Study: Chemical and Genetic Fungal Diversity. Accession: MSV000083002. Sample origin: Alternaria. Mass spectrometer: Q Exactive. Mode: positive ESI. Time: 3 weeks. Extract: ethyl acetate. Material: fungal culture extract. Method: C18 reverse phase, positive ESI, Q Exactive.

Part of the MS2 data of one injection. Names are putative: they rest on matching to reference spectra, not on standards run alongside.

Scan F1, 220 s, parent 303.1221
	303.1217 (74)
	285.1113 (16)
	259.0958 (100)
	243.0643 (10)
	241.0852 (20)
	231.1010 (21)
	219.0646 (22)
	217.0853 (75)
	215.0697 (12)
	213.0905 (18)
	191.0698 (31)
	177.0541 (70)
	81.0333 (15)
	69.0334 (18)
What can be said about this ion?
Composition C17H19O5+; not identified further.
Assigned peaks: 69.0334: C4H5O+ | 81.0333: C5H5O+ | 177.0541: C10H9O3+ | 191.0698: C11H11O3+ | 213.0905: C14H13O2+ loss of C3H6O3 | 215.0697: C13H11O3+ loss of C4H8O2 | 217.0853: C13H13O3+ loss of C4H6O2 | 219.0646: C12H11O4+ loss of C5H8O | 231.1010: C14H15O3+ loss of C3H4O2 | 241.0852: C15H13O3+ loss of C2H6O2 | 243.0643: C14H11O4+ loss of C3H8O | 259.0958: C15H15O4+ loss of C2H4O | 285.1113: C17H17O4+ loss of H2O | 303.1217: precursor

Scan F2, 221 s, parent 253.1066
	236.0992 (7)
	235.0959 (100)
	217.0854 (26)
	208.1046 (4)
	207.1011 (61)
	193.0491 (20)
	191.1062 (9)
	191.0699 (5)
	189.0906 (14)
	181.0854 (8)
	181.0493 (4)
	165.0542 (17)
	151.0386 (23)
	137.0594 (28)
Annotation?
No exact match. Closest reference: Asperochrin F, CC1OC(=O)c2c(ccc(O)c2O)C1O ([M+H]+ 211.0601), shifted by +42.0470 (+C3H6). 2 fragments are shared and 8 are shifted. So [M+H]+ of C13H16O5. The formula is firmer than the structure.
Assigned peaks: 137.0594: C8H9O2+ | 151.0386: C8H7O3+ | 165.0542: C9H9O3+ loss of C4H8O2 | 189.0906: C12H13O2+ loss of CH2O2 + H2O | 193.0491: C10H9O4+ loss of C3H8O | 207.1011: C12H15O3+ loss of CH2O2 | 217.0854: C13H13O3+ loss of 2 H2O | 235.0959: C13H15O4+ loss of H2O

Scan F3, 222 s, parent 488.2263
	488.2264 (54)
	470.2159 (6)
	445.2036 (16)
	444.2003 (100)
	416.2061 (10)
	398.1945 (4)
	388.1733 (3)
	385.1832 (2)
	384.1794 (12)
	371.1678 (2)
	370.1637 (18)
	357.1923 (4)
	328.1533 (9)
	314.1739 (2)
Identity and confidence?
Tentative composition C26H34NO8+.
Assigned peaks: 328.1533: C19H22NO4+ | 370.1637: C21H24NO5+ | 384.1794: C22H26NO5+ | 398.1945: C23H28NO5+ loss of C3H6O3 | 416.2061: C23H30NO6+ loss of C3H4O2 | 444.2003: C24H30NO7+ loss of C2H4O | 470.2159: C26H32NO7+ loss of H2O | 488.2264: precursor

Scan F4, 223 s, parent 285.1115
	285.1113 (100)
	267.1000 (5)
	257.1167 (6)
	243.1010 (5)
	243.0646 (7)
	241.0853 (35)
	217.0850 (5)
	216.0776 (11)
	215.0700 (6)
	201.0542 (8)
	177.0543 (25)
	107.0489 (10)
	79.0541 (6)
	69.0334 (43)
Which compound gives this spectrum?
Composition C17H17O4+; not identified further.
Assigned peaks: 69.0334: C4H5O+ | 79.0541: C6H7+ | 107.0489: C7H7O+ | 177.0543: C10H9O3+ | 201.0542: C12H9O3+ loss of C5H8O | 215.0700: C13H11O3+ loss of C4H6O | 216.0776: C13H12O3+• | 217.0850: C13H13O3+ loss of C4H4O | 241.0853: C15H13O3+ loss of C2H4O | 243.0646: C14H11O4+ loss of C3H6 | 243.1010: C15H15O3+ loss of C2H2O | 257.1167: C16H17O3+ loss of CO | 267.1000: C17H15O3+ loss of H2O | 285.1113: precursor

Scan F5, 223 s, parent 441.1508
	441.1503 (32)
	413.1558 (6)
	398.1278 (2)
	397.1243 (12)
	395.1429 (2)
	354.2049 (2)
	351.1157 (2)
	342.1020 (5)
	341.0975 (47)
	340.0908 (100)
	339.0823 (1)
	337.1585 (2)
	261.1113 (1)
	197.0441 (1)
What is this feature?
Ion C22H26NaO8+, likely [M+Na]+ of C22H26O8; structure open.
Assigned peaks: 340.0908: C17H17NaO6+• | 341.0975: C17H18NaO6+ | 397.1243: C20H22NaO7+ loss of C2H4O | 413.1558: C21H26NaO7+ loss of CO | 441.1503: precursor

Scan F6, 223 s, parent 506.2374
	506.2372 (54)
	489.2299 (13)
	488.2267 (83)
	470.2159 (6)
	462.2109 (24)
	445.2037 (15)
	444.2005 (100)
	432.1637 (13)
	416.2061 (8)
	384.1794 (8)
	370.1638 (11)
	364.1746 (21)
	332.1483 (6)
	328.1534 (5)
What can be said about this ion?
Ion C26H36NO9+, likely [M+H]+ of C26H35NO9; structure open.
Assigned peaks: 328.1534: C19H22NO4+ | 332.1483: C18H22NO5+ | 364.1746: C19H26NO6+ | 370.1638: C21H24NO5+ | 384.1794: C22H26NO5+ | 416.2061: C23H30NO6+ loss of C3H6O3 | 432.1637: C22H26NO8+ loss of C4H10O | 444.2005: C24H30NO7+ loss of C2H6O2 | 462.2109: C24H32NO8+ loss of C2H4O | 470.2159: C26H32NO7+ loss of 2 H2O | 488.2267: C26H34NO8+ loss of H2O | 506.2372: precursor

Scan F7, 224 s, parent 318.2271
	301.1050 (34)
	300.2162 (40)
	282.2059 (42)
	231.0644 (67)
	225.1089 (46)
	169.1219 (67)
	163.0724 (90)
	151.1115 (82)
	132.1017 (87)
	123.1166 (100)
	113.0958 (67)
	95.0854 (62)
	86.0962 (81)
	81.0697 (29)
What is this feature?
Ion C16H32NO5+, likely [M+H]+ of C16H31NO5; structure open.
Assigned peaks: 81.0697: C6H9+ | 86.0962: C5H12N+ | 95.0854: C7H11+ | 113.0958: C7H13O+ | 123.1166: C9H15+ | 132.1017: C6H14NO2+ | 151.1115: C10H15O+ | 169.1219: C10H17O2+ | 282.2059: C16H28NO3+ loss of 2 H2O | 300.2162: C16H30NO4+ loss of H2O

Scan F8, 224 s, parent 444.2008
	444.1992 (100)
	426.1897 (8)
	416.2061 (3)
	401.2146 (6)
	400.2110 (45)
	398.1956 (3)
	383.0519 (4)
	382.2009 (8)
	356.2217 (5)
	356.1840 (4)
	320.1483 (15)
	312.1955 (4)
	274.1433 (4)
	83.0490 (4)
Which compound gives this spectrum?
Composition C24H30NO7+; not identified further.
Assigned peaks: 83.0490: C5H7O+ | 274.1433: C16H20NO3+ | 312.1955: C20H26NO2+ | 320.1483: C17H22NO5+ | 356.1840: C21H26NO4+ loss of C3H4O3 | 356.2217: C22H30NO3+ loss of C2O4 | 382.2009: C23H28NO4+ loss of CH2O3 | 398.1956: C23H28NO5+ loss of CH2O2 | 400.2110: C23H30NO5+ loss of CO2 | 416.2061: C23H30NO6+ loss of CO | 426.1897: C24H28NO6+ loss of H2O | 444.1992: precursor

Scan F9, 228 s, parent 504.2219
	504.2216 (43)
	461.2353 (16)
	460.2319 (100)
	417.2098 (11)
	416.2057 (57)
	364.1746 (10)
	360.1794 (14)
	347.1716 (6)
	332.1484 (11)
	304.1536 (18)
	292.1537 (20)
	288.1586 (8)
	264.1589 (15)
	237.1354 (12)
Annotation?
Tentative composition C26H34NO9+.
Assigned peaks: 237.1354: C13H19NO3+• | 264.1589: C15H22NO3+ | 288.1586: C17H22NO3+ | 292.1537: C16H22NO4+ | 304.1536: C17H22NO4+ | 332.1484: C18H22NO5+ | 360.1794: C20H26NO5+ | 364.1746: C19H26NO6+ | 416.2057: C23H30NO6+ loss of C3H4O3 | 460.2319: C25H34NO7+ loss of CO2 | 504.2216: precursor

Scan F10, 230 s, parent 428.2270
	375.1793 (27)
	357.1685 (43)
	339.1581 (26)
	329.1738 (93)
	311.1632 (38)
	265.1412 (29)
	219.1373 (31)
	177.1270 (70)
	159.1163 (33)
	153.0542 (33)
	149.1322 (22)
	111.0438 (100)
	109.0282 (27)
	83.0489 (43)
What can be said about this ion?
Ion C21H34NO8+, likely [M+NH4]+ of C21H30O8; structure open.
Assigned peaks: 83.0489: C5H7O+ | 109.0282: C6H5O2+ | 111.0438: C6H7O2+ | 149.1322: C11H17+ | 153.0542: C8H9O3+ | 159.1163: C12H15+ | 177.1270: C12H17O+ | 219.1373: C14H19O2+ | 311.1632: C20H23O3+ | 329.1738: C20H25O4+ loss of CH9NO4 | 339.1581: C21H23O4+ loss of H11NO4 | 357.1685: C21H25O5+ loss of H9NO3 | 375.1793: C21H27O6+ loss of 2 H2O + NH3

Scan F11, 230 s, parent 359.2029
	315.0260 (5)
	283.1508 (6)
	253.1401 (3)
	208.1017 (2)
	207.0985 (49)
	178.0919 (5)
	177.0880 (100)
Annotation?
Composition C14H27N6O5+; not identified further.
Possible structures for C14H28N6O6 [M+H-H2O]+ (probability): COCN(CO)c1nc(N(COC)COC)nc(N(COC)COC)n1 0.30 | other 0.70
Assigned peaks: 177.0880: C7H9N6+ | 283.1508: C11H19N6O3+ loss of C3H8O2

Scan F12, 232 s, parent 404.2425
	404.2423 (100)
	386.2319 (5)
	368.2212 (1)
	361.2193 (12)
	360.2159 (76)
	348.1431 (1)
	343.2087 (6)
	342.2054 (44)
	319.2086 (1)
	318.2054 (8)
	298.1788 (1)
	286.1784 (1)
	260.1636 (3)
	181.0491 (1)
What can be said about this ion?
Ion C23H34NO5+, likely [M+H]+ of C23H33NO5; structure open.
Assigned peaks: 318.2054: C19H28NO3+ loss of C4H6O2 | 342.2054: C21H28NO3+ loss of C2H6O2 | 360.2159: C21H30NO4+ loss of C2H4O | 386.2319: C23H32NO4+ loss of H2O | 404.2423: precursor

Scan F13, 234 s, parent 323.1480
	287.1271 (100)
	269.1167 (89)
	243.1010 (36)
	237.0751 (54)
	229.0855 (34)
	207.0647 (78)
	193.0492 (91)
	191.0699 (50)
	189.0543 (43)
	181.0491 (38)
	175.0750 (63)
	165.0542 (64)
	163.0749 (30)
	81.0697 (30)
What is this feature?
Ion C17H23O6+, likely [M+H]+ of C17H22O6; structure open.
Assigned peaks: 81.0697: C6H9+ | 163.0749: C10H11O2+ | 165.0542: C9H9O3+ | 175.0750: C11H11O2+ | 181.0491: C9H9O4+ | 189.0543: C11H9O3+ | 191.0699: C11H11O3+ | 193.0492: C10H9O4+ | 207.0647: C11H11O4+ | 229.0855: C14H13O3+ loss of C3H10O3 | 237.0751: C12H13O5+ loss of C5H10O | 243.1010: C15H15O3+ loss of C2H8O3 | 269.1167: C17H17O3+ loss of 3 H2O | 287.1271: C17H19O4+ loss of 2 H2O

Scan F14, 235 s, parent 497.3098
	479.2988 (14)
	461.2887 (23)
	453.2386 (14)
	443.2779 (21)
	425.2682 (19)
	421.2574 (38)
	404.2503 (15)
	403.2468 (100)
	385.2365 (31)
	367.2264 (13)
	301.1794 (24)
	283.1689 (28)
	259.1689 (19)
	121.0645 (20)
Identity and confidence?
Composition C27H45O8+; not identified further.
Assigned peaks: 121.0645: C8H9O+ | 259.1689: C17H23O2+ | 367.2264: C24H31O3+ | 385.2365: C24H33O4+ | 403.2468: C24H35O5+ loss of C3H10O3 | 421.2574: C24H37O6+ loss of C3H8O2 | 425.2682: C27H37O4+ loss of H8O4 | 443.2779: C27H39O5+ loss of 3 H2O | 461.2887: C27H41O6+ loss of 2 H2O | 479.2988: C27H43O7+ loss of H2O

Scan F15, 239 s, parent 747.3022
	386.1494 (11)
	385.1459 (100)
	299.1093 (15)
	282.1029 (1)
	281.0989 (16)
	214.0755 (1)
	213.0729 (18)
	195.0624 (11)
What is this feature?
Composition C32H52NaO18+; not identified further.
Assigned peaks: 195.0624: C8H12NaO4+ | 213.0729: C8H14NaO5+ | 281.0989: C12H18NaO6+ | 299.1093: C12H20NaO7+ | 385.1459: C16H26NaO9+

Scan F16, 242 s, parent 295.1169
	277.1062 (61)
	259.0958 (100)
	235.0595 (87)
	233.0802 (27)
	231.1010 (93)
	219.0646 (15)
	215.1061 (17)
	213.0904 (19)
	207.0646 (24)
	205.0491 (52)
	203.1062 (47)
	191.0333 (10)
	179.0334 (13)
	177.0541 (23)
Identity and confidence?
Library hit: 3-(2,4-dihydroxypentyl)-8-hydroxy-6-methoxyisochromen-1-one; C15H18O6; [M+H]+; COc1cc(O)c2c(=O)oc(CC(O)CC(C)O)cc2c1. Stereochemistry is not determined.
Assigned peaks: 177.0541: C10H9O3+ | 179.0334: C9H7O4+ | 191.0333: C10H7O4+ from *c1cc2cc(OC)cc(O)c2c(=O)o1 | 203.1062: C13H15O2+ loss of C2H4O4 | 205.0491: C11H9O4+ from *Cc1cc2cc(OC)cc(O)c2c(=O)o1 | 207.0646: C11H11O4+ from *Cc1cc2cc(OC)cc(O)c2c(=O)o1 | 213.0904: C14H13O2+ loss of CH6O4 | 215.1061: C14H15O2+ loss of CH4O4 | 219.0646: C12H11O4+ loss of C3H8O2 | 231.1010: C14H15O3+ loss of CH2O2 + H2O | 233.0802: C13H13O4+ loss of C2H6O2 | 235.0595: C12H11O5+ from *C(O)Cc1cc2cc(OC)cc(O)c2c(=O)o1 | 259.0958: C15H15O4+ loss of 2 H2O | 277.1062: C15H17O5+ loss of H2O

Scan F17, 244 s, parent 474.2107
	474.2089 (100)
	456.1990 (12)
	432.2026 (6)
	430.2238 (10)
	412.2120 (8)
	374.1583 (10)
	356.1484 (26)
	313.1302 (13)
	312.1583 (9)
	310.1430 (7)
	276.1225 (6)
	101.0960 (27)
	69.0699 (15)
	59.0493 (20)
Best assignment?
Tentative composition C25H32NO8+.
Assigned peaks: 59.0493: C3H7O+ | 69.0699: C5H9+ | 101.0960: C6H13O+ | 276.1225: C15H18NO4+ | 310.1430: C19H20NO3+ | 312.1583: C19H22NO3+ | 313.1302: C18H19NO4+• | 356.1484: C20H22NO5+ | 374.1583: C20H24NO6+ | 412.2120: C24H30NO5+ loss of CH2O3 | 432.2026: C23H30NO7+ loss of C2H2O | 456.1990: C25H30NO7+ loss of H2O | 474.2089: precursor

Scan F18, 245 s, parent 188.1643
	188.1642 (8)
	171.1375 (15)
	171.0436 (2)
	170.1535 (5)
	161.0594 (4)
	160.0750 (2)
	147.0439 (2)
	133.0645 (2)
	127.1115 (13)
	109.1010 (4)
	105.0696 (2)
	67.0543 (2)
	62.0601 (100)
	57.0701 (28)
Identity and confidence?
Composition C10H22NO2+; not identified further.
Assigned peaks: 57.0701: C4H9+ | 62.0601: C2H8NO+ | 109.1010: C8H13+ loss of C2H9NO2 | 127.1115: C8H15O+ loss of C2H7NO | 170.1535: C10H20NO+ loss of H2O | 171.1375: C10H19O2+ loss of NH3 | 188.1642: precursor

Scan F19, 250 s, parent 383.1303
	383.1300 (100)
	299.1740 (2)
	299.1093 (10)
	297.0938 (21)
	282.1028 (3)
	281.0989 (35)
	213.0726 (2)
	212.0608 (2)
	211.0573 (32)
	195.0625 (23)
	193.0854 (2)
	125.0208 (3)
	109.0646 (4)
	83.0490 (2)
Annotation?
Ion C16H24NaO9+, likely [M+Na]+ of C16H24O9; structure open.
Assigned peaks: 83.0490: C5H7O+ | 109.0646: C7H9O+ | 125.0208: C4H6NaO3+ | 193.0854: C11H13O3+ | 195.0625: C8H12NaO4+ | 211.0573: C8H12NaO5+ | 213.0726: C8H14NaO5+ | 281.0989: C12H18NaO6+ | 297.0938: C12H18NaO7+ loss of C4H6O2 | 299.1093: C12H20NaO7+ loss of C4H4O2 | 383.1300: precursor

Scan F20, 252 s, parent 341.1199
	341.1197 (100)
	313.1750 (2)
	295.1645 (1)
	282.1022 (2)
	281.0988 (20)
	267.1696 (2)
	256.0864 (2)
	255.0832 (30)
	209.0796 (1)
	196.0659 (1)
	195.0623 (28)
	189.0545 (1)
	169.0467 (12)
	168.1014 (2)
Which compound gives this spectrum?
Ion C14H22NaO8+, likely [M+Na]+ of C14H22O8; structure open.
Possible structures for C14H22O8 [M+Na]+ (probability): CC(=O)OC(C)CC(=O)OC(C)CC(=O)OC(C)CC(=O)O (in silico) 0.10 | other 0.90
Assigned peaks: 169.0467: C6H10NaO4+ | 195.0623: C8H12NaO4+ | 255.0832: C10H16NaO6+ loss of C4H6O2 | 281.0988: C12H18NaO6+ loss of C2H4O2 | 341.1197: precursor

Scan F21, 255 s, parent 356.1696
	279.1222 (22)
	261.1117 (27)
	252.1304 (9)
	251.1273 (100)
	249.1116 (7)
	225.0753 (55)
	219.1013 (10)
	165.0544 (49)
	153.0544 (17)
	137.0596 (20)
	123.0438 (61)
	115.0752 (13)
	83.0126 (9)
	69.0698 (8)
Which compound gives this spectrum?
Ion C17H26NO7+, likely [M+NH4]+ of C17H22O7; structure open.
Assigned peaks: 69.0698: C5H9+ | 83.0126: C4H3O2+ | 115.0752: C6H11O2+ | 123.0438: C7H7O2+ | 137.0596: C8H9O2+ | 153.0544: C8H9O3+ | 165.0544: C9H9O3+ | 219.1013: C13H15O3+ | 225.0753: C11H13O5+ | 249.1116: C14H17O4+ | 251.1273: C14H19O4+ | 261.1117: C15H17O4+ loss of C2H9NO3 | 279.1222: C15H19O5+ loss of C2H7NO2

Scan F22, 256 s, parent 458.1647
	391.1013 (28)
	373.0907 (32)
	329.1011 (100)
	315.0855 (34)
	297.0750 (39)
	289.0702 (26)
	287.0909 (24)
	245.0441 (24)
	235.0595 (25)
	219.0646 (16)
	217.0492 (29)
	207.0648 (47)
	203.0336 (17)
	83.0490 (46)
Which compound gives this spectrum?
Ion C20H28NO11+, likely [M+NH4]+ of C20H24O11; structure open.
Assigned peaks: 83.0490: C5H7O+ | 203.0336: C11H7O4+ | 207.0648: C11H11O4+ | 217.0492: C12H9O4+ | 219.0646: C12H11O4+ | 235.0595: C12H11O5+ | 245.0441: C13H9O5+ | 297.0750: C17H13O5+ | 315.0855: C17H15O6+ | 329.1011: C18H17O6+ | 373.0907: C19H17O8+ loss of CH11NO3 | 391.1013: C19H19O9+ loss of CH9NO2

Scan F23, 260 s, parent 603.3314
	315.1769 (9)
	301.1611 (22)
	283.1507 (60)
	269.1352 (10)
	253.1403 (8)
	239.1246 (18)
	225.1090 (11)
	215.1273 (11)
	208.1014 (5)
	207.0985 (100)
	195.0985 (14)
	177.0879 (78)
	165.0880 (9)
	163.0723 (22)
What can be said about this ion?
Unassigned.

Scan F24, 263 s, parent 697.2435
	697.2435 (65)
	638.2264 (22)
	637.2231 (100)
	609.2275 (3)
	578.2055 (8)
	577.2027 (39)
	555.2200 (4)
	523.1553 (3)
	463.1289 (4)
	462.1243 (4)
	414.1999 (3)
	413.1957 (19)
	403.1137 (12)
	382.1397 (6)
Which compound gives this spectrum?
Ion C34H42NaO14+, likely [M+Na]+ of C34H42O14; structure open.
Assigned peaks: 403.1137: C22H20NaO6+ | 413.1957: C24H29O6+ | 577.2027: C30H34NaO10+ | 637.2231: C32H38NaO12+ loss of C2H4O2 | 697.2435: precursor

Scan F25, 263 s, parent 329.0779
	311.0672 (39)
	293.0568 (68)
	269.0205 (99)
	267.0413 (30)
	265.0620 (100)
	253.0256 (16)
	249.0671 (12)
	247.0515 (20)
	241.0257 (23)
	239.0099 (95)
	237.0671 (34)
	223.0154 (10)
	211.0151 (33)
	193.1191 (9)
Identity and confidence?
Ion C15H18ClO6+, likely [M+H]+ of C15H17ClO6; structure open.
Assigned peaks: 211.0151: C10H8ClO3+ | 223.0154: C11H8ClO3+ | 237.0671: C13H14ClO2+ loss of C2H4O4 | 239.0099: C11H8ClO4+ loss of C4H10O2 | 241.0257: C11H10ClO4+ loss of C4H8O2 | 247.0515: C14H12ClO2+ loss of CH6O4 | 249.0671: C14H14ClO2+ loss of CH4O4 | 253.0256: C12H10ClO4+ loss of C3H8O2 | 265.0620: C14H14ClO3+ loss of CH2O2 + H2O | 267.0413: C13H12ClO4+ loss of C2H6O2 | 269.0205: C12H10ClO5+ loss of C3H8O | 293.0568: C15H14ClO4+ loss of 2 H2O | 311.0672: C15H16ClO5+ loss of H2O

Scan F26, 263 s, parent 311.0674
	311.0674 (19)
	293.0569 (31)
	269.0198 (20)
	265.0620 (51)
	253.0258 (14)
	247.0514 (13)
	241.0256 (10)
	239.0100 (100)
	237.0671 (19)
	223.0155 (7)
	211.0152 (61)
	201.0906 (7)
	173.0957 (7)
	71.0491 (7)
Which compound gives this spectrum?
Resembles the [M+H-H2O]+ spectrum of 3-(2,4-dihydroxypentyl)-8-hydroxy-6-methoxyisochromen-1-one (COc1cc(O)c2c(=O)oc(CC(O)CC(C)O)cc2c1, m/z 277.1071); the precursor differs by +Cl -H. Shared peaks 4, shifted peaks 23. That gives C15H16ClO5+. Suggests a chlorinated form. The link is tentative. Possibly an in-source product of F25.
Assigned peaks: 71.0491: C4H7O+ | 211.0152: C10H8ClO3+ | 223.0155: C11H8ClO3+ loss of C4H8O2 | 237.0671: C13H14ClO2+ loss of C2H2O3 | 239.0100: C11H8ClO4+ loss of C4H8O | 241.0256: C11H10ClO4+ loss of C4H6O | 247.0514: C14H12ClO2+ loss of CH2O2 + H2O | 253.0258: C12H10ClO4+ loss of C3H6O | 265.0620: C14H14ClO3+ loss of CH2O2 | 269.0198: C12H10ClO5+ loss of C3H6 | 293.0569: C15H14ClO4+ loss of H2O | 311.0674: precursor

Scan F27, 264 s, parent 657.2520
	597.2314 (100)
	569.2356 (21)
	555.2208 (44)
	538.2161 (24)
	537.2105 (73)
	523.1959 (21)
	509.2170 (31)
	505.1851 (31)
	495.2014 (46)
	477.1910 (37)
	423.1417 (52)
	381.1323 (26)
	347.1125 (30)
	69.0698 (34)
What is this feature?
Ion C34H41O13+, likely [M+H]+ of C34H40O13; structure open.
Assigned peaks: 69.0698: C5H9+ | 347.1125: C18H19O7+ | 381.1323: C22H21O6+ | 423.1417: C24H23O7+ | 477.1910: C28H29O7+ | 495.2014: C28H31O8+ | 505.1851: C29H29O8+ | 509.2170: C29H33O8+ | 523.1959: C29H31O9+ | 537.2105: C30H33O9+ | 555.2208: C30H35O10+ | 569.2356: C31H37O10+ loss of C3H4O3 | 597.2314: C32H37O11+ loss of C2H4O2

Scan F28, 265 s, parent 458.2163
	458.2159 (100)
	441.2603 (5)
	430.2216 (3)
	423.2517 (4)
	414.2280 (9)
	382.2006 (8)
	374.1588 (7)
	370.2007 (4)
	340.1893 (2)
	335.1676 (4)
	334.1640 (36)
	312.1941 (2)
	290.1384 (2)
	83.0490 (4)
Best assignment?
Composition C25H32NO7+; not identified further. Another ion of the same compound would help confirm this.
Assigned peaks: 83.0490: C5H7O+ | 290.1384: C16H20NO4+ | 312.1941: C20H26NO2+ | 334.1640: C18H24NO5+ | 340.1893: C21H26NO3+ | 370.2007: C22H28NO4+ loss of C3H4O3 | 374.1588: C20H24NO6+ loss of C5H8O | 382.2006: C23H28NO4+ loss of C2H4O3 | 414.2280: C24H32NO5+ loss of CO2 | 430.2216: C24H32NO6+ loss of CO | 458.2159: precursor

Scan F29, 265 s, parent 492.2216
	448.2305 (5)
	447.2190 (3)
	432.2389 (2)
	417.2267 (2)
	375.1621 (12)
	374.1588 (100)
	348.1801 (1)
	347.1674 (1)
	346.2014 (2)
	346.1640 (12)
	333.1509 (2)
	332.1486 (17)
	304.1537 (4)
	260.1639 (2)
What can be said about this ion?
Not annotated.

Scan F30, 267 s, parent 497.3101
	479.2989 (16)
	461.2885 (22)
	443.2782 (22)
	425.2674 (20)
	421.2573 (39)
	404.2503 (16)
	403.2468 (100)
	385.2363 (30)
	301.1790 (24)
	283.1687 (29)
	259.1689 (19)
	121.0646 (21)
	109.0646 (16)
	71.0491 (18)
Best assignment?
Composition C27H45O8+; not identified further.
Assigned peaks: 71.0491: C4H7O+ | 109.0646: C7H9O+ | 121.0646: C8H9O+ | 259.1689: C17H23O2+ | 385.2363: C24H33O4+ | 403.2468: C24H35O5+ loss of C3H10O3 | 421.2573: C24H37O6+ loss of C3H8O2 | 425.2674: C27H37O4+ loss of H8O4 | 443.2782: C27H39O5+ loss of 3 H2O | 461.2885: C27H41O6+ loss of 2 H2O | 479.2989: C27H43O7+ loss of H2O

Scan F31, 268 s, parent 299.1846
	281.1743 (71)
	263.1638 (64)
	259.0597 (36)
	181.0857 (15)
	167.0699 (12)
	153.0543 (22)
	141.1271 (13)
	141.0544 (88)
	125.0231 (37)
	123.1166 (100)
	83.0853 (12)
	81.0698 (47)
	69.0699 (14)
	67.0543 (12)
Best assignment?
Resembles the [M+H]+ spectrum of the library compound (Cc1c(O)cc(CC(O)C(C)C(O)C(C)C)oc1=O, m/z 271.1540); the precursor differs by +C2H4. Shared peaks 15, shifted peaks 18. So [M+H]+ of C16H26O5. The link is tentative.
Assigned peaks: 67.0543: C5H7+ | 69.0699: C5H9+ | 81.0698: C6H9+ | 83.0853: C6H11+ | 123.1166: C9H15+ | 125.0231: C6H5O3+ | 141.0544: C7H9O3+ | 141.1271: C9H17O+ | 153.0543: C8H9O3+ | 167.0699: C9H11O3+ | 181.0857: C10H13O3+ | 263.1638: C16H23O3+ loss of 2 H2O | 281.1743: C16H25O4+ loss of H2O

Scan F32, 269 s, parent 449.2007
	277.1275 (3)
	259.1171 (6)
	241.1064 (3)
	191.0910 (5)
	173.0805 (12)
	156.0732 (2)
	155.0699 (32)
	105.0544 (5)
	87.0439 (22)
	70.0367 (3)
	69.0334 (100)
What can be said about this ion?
Composition C20H33O11+; not identified further. Likely class: Carboxylic acids and derivatives.
Assigned peaks: 69.0334: C4H5O+ | 87.0439: C4H7O2+ | 105.0544: C4H9O3+ | 155.0699: C8H11O3+ | 173.0805: C8H13O4+ | 191.0910: C8H15O5+ | 259.1171: C12H19O6+

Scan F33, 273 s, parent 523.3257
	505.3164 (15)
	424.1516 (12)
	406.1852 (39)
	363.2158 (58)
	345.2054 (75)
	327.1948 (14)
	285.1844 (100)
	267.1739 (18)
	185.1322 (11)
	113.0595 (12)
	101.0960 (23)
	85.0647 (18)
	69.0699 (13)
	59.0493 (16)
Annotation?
Ion C29H47O8+, likely [M+H]+ of C29H46O8; structure open.
Assigned peaks: 59.0493: C3H7O+ | 69.0699: C5H9+ | 85.0647: C5H9O+ | 101.0960: C6H13O+ | 113.0595: C6H9O2+ | 185.1322: C14H17+ | 267.1739: C19H23O+ | 285.1844: C19H25O2+ | 345.2054: C21H29O4+ | 363.2158: C21H31O5+ | 505.3164: C29H45O7+ loss of H2O
